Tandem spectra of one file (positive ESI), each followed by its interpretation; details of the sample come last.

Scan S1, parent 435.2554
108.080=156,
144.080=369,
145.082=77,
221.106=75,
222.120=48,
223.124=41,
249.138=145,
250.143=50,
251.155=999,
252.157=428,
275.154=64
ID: C29H30N4, seen as [M+H]+. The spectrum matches 19,20-dihydrousambarensine, CCC1CN2CCc3c([nH]c4ccccc34)C2CC1Cc1nccc2c1[nH]c1ccccc12 (MSI level 2).
Peak formulas, by exact mass: 275.154 = C19H19N2+; 251.155 = C17H19N2+; 249.138 = C17H17N2+; 223.124 = C15H15N2+; 221.106 = C15H13N2+; 144.080 = C10H10N+; 108.080 = C7H10N+

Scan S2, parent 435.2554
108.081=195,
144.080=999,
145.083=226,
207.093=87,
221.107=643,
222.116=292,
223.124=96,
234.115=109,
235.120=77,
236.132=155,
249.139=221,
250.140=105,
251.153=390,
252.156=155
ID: C29H31N4+; most likely C29H30N4 as [M+H]+. No structure assigned.
Peak formulas, by exact mass: 251.153 = C17H19N2+; 249.139 = C17H17N2+; 223.124 = C15H15N2+; 221.107 = C15H13N2+; 207.093 = C14H11N2+; 144.080 = C10H10N+; 108.081 = C7H10N+
Possible structures for C29H30N4 [M+H]+ (probability): C=CC1CN2CCc3c([nH]c4ccccc34)C2CC1CC1=NCCc2c1[nH]c1ccccc21 (in silico) (16%); other (84%)

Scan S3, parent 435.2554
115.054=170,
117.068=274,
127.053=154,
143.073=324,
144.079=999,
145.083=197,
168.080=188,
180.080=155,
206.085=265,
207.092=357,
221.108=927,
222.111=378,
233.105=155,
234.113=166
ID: C29H31N4+; most likely C29H30N4 as [M+H]+. No structure assigned.
Peak formulas, by exact mass: 233.105 = C16H13N2+; 221.108 = C15H13N2+; 207.092 = C14H11N2+; 180.080 = C13H10N+; 168.080 = C12H10N+; 144.079 = C10H10N+; 127.053 = C10H7+; 115.054 = C9H7+
Possible structures for C29H30N4 [M+H]+ (probability): C=CC1CN2CCc3c([nH]c4ccccc34)C2CC1CC1=NCCc2c1[nH]c1ccccc21 (in silico) (16%); other (84%)

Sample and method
Preparation in this study: Each purified alkaloid diluted to 1 mg/mL in methanol; Agilent 1260 HPLC with 6530 ESI-Q-TOF, positive mode, Sunfire C18 column, water/methanol gradient with 0.1% formic acid, MS/MS at 30, 50 and 70 eV.
Run type: standard
Method: LC-ESI-QTOF positive mode, C18, MS/MS 30/50/70 eV
Extract: methanol
Material: pure compound standard: 19%2C20-dihydrousambarensine
Project: MetaboLights MTBLS142 - GNPS Collected tandem mass spectrometry data on monoterpene indole alkaloids from natural product chemistry research
Keywords: GNPS Metabolomics MetaboLights
